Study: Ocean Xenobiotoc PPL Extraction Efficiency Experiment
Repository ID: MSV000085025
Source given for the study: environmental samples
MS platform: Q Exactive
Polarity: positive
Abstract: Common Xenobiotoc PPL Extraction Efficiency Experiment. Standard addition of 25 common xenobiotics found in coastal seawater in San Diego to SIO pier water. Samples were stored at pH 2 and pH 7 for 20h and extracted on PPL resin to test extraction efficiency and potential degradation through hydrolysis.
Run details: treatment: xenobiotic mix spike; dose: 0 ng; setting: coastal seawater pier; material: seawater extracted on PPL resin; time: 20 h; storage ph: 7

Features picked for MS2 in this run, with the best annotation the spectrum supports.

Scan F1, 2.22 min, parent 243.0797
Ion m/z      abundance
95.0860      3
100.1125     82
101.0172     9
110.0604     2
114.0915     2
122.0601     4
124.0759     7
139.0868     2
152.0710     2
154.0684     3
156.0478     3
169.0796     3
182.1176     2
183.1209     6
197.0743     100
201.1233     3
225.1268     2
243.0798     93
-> Ion C10H15N2O3S+, likely [M+H]+ of C10H14N2O3S; structure open. Confidence 0.77.

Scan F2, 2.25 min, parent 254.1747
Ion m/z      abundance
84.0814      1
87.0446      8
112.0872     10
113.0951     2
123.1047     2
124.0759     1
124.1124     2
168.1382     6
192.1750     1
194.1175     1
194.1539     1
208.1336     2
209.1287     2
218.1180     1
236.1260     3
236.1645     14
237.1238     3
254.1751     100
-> Ion formula C14H24NO3+; adduct and structure open. Confidence 0.98.

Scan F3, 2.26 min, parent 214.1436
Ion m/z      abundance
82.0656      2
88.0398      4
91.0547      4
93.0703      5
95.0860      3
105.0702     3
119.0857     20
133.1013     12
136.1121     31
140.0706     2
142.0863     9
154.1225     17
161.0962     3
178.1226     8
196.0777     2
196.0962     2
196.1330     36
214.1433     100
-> Ion C11H20NO3+, likely [M+H]+ of C11H19NO3; structure open. Confidence 0.95.
